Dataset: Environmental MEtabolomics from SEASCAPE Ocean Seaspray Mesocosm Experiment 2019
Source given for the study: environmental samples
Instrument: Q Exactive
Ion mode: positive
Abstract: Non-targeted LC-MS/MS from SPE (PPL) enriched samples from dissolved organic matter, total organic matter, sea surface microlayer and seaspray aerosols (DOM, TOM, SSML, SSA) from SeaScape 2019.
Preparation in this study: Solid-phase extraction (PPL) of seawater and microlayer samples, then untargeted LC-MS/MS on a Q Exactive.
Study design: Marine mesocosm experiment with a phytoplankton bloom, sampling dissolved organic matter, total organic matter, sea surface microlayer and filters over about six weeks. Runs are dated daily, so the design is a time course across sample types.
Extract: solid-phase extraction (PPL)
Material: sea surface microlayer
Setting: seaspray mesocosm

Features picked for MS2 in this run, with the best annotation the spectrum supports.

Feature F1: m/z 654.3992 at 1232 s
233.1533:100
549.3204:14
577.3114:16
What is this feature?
Likely formula C38H52O8 ([M+NH4]+, ion C38H56NO8+).
Annotated peaks: 233.1533 = C15H21O2+; 549.3204 = C34H45O6+

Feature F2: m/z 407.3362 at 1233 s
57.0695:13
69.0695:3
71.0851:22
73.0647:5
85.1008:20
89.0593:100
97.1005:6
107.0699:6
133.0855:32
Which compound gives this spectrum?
Level 3: C22H46O6 | [M+H]+ | Laureth-5 or isomer | CCCCCCCCCCCCOCCOCCOCCOCCOCCO Chain isomers are possible.
Annotated peaks: 57.0695 = C4H9+; 69.0695 = C5H9+; 71.0851 = C5H11+; 73.0647 = C4H9O+; 85.1008 = C6H13+; 97.1005 = C7H13+

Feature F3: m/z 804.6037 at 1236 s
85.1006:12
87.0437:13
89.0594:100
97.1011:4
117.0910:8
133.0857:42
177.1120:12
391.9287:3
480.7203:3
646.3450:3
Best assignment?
Likely formula C40H82O14 ([M+NH4]+, ion C40H86NO14+). Likely class: Organooxygen compounds.
Candidates for C40H82O14 [M+NH4]+, with the chance of each: CCCCCCCCCCCCCCOCCOCCOCCOCCOCCOCCOCCOCCOCCOCCOCCOCCOCCO: 0.49; none of these: 0.51
Annotated peaks: 85.1006 = C6H13+; 87.0437 = C4H7O2+; 89.0594 = C4H9O2+; 97.1011 = C7H13+; 117.0910 = C6H13O2+; 133.0857 = C6H13O3+; 177.1120 = C8H17O4+

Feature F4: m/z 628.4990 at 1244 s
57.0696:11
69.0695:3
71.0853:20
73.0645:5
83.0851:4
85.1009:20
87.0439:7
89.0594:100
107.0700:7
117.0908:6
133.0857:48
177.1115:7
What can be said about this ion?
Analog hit: Polidocanol | CCCCCCCCCCCCOCCOCCOCCOCCOCCOCCOCCOCCOCCO | [M+NH4]+ | delta +28.0313 | +C2H4. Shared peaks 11, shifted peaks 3. That gives C32H66O10 ([M+NH4]+). Reads as C2H4 more (chain two carbons longer, or two methyls). The link is tentative.
Annotated peaks: 57.0696 = C4H9+; 69.0695 = C5H9+; 71.0853 = C5H11+; 73.0645 = C4H9O+; 83.0851 = C6H11+; 85.1009 = C6H13+; 87.0439 = C4H7O2+; 89.0594 = C4H9O2+; 107.0700 = C4H11O3+; 117.0908 = C6H13O2+; 133.0857 = C6H13O3+; 177.1115 = C8H17O4+

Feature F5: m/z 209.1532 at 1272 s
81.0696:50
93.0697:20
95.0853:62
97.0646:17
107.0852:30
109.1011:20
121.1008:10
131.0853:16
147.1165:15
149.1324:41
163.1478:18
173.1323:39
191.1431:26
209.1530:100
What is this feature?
Ion formula C13H21O2+; adduct and structure open.
Annotated peaks: 81.0696 = C6H9+; 93.0697 = C7H9+; 95.0853 = C7H11+; 97.0646 = C6H9O+; 107.0852 = C8H11+; 109.1011 = C8H13+; 121.1008 = C9H13+; 131.0853 = C10H11+; 147.1165 = C11H15+; 149.1324 = C11H17+; 163.1478 = C12H19+; 173.1323 = C13H17+; 191.1431 = C13H19O+; 209.1530 = C13H21O2+ precursor

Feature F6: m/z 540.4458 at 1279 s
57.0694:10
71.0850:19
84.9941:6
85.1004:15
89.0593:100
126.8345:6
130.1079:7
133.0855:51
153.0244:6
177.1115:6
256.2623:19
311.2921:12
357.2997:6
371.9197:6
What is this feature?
Likely formula C28H58O8 ([M+NH4]+, ion C28H62NO8+).
Candidates for C28H58O8 [M+NH4]+, with the chance of each: CCCCCCCCCCCCCCOCCOCCOCCOCCOCCOCCOCCO: 0.52; none of these: 0.48
Annotated peaks: 57.0694 = C4H9+; 71.0850 = C5H11+; 85.1004 = C6H13+; 256.2623 = C16H34NO+

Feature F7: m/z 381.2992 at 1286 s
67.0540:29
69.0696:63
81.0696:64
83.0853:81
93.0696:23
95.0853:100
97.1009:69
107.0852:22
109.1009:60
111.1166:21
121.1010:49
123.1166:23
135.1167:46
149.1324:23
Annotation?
Ion formula C23H41O4+; adduct and structure open.
Annotated peaks: 67.0540 = C5H7+; 69.0696 = C5H9+; 81.0696 = C6H9+; 83.0853 = C6H11+; 93.0696 = C7H9+; 95.0853 = C7H11+; 97.1009 = C7H13+; 107.0852 = C8H11+; 109.1009 = C8H13+; 111.1166 = C8H15+; 121.1010 = C9H13+; 123.1166 = C9H15+; 135.1167 = C10H15+; 149.1324 = C11H17+

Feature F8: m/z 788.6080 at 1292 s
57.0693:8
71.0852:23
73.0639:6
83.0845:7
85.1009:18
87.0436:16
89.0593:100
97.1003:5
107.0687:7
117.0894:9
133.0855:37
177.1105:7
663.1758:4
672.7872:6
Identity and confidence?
Likely formula C40H82O13 ([M+NH4]+, ion C40H86NO13+).
Candidates for C40H82O13 [M+NH4]+, with the chance of each: CCCCCCCCCCCCCCCCOCCOCCOCCOCCOCCOCCOCCOCCOCCOCCOCCOCCO: 0.30; none of these: 0.70
Annotated peaks: 57.0693 = C4H9+; 71.0852 = C5H11+; 73.0639 = C4H9O+; 83.0845 = C6H11+; 85.1009 = C6H13+; 87.0436 = C4H7O2+; 89.0593 = C4H9O2+; 97.1003 = C7H13+; 133.0855 = C6H13O3+

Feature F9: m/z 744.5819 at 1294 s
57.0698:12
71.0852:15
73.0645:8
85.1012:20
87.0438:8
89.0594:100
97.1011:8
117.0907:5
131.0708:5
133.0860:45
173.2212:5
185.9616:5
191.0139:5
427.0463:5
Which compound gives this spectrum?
Likely formula C38H78O12 ([M+NH4]+, ion C38H82NO12+). Likely class: Organooxygen compounds.
Candidates for C38H78O12 [M+NH4]+, with the chance of each: CCCCCCCCCCCCCCCCOCCOCCOCCOCCOCCOCCOCCOCCOCCOCCOCCO: 0.44; none of these: 0.56
Annotated peaks: 57.0698 = C4H9+; 71.0852 = C5H11+; 73.0645 = C4H9O+; 85.1012 = C6H13+; 87.0438 = C4H7O2+; 89.0594 = C4H9O2+; 97.1011 = C7H13+; 117.0907 = C6H13O2+; 131.0708 = C6H11O3+; 133.0860 = C6H13O3+

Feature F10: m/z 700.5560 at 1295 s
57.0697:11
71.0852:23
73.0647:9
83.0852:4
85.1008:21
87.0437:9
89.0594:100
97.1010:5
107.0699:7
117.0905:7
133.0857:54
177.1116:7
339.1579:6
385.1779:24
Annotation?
Likely formula C36H74O11 ([M+NH4]+, ion C36H78NO11+).
Candidates for C36H74O11 [M+NH4]+, with the chance of each: CCCCCCCCCCCCCCCCOCCOCCOCCOCCOCCOCCOCCOCCOCCOCCO: 0.51; none of these: 0.49
Annotated peaks: 57.0697 = C4H9+; 71.0852 = C5H11+; 73.0647 = C4H9O+; 83.0852 = C6H11+; 85.1008 = C6H13+; 87.0437 = C4H7O2+; 89.0594 = C4H9O2+; 97.1010 = C7H13+; 107.0699 = C4H11O3+; 117.0905 = C6H13O2+; 133.0857 = C6H13O3+; 177.1116 = C8H17O4+

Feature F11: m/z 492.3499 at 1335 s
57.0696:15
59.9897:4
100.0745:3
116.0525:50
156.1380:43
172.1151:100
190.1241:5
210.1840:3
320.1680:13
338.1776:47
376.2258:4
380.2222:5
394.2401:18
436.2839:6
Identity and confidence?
Ion formula C29H50NO3S+; adduct and structure open.
Annotated peaks: 57.0696 = C4H9+; 59.9897 = CH2NS+; 116.0525 = C5H10NS+; 156.1380 = C9H18NO+; 172.1151 = C9H18NS+; 320.1680 = C18H26NO2S+; 338.1776 = C18H28NO3S+; 394.2401 = C22H36NO3S+

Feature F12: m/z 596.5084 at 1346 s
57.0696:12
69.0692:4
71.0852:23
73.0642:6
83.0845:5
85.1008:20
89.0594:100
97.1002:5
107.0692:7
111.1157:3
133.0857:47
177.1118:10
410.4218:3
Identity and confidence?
Likely formula C32H66O8 ([M+NH4]+, ion C32H70NO8+).
Candidates for C32H66O8 [M+NH4]+, with the chance of each: CCCCCCCCCCCCCCCCCCOCCOCCOCCOCCOCCOCCOCCO: 0.51; none of these: 0.49
Annotated peaks: 57.0696 = C4H9+; 69.0692 = C5H9+; 71.0852 = C5H11+; 73.0642 = C4H9O+; 83.0845 = C6H11+; 85.1008 = C6H13+; 97.1002 = C7H13+; 107.0692 = C4H11O3+

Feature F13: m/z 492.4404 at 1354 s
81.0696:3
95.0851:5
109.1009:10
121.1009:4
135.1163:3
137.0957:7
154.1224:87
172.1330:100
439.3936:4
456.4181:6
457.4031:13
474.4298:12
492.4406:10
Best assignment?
Ion formula probably C31H58NO3+.
Annotated peaks: 95.0851 = C7H11+; 109.1009 = C8H13+; 137.0957 = C9H13O+; 154.1224 = C9H16NO+; 172.1330 = C9H18NO2+; 439.3936 = C31H51O+; 456.4181 = C31H54NO+; 457.4031 = C31H53O2+; 474.4298 = C31H56NO2+; 492.4406 = C31H58NO3+ precursor

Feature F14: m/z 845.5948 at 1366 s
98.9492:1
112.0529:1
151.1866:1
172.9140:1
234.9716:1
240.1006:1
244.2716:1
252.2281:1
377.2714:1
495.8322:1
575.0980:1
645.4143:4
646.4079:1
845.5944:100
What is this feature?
No annotation.

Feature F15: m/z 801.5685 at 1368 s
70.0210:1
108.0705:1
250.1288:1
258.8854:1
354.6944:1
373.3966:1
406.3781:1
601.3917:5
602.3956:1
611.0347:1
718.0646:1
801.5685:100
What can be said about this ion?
Unassigned.

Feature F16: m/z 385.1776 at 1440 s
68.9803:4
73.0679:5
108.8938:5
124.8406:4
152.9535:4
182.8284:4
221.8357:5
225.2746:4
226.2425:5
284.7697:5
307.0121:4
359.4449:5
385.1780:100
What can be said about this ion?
Unassigned.

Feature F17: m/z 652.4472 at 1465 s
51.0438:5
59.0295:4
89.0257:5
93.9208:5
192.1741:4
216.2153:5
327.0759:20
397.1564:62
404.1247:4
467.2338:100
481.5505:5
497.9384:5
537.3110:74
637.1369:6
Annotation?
No confident match or formula.

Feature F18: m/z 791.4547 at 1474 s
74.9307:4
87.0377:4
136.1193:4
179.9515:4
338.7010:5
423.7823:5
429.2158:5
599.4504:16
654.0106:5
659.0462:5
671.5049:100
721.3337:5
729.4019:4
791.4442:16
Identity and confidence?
No confident match or formula.

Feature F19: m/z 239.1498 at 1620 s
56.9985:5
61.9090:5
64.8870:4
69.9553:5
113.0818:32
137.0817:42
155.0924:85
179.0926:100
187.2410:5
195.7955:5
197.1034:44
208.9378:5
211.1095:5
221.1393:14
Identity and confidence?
Ion formula C11H19N4O2+; adduct and structure open.
Annotated peaks: 113.0818 = C4H9N4+; 137.0817 = C6H9N4+; 155.0924 = C6H11N4O+; 179.0926 = C8H11N4O+; 197.1034 = C8H13N4O2+
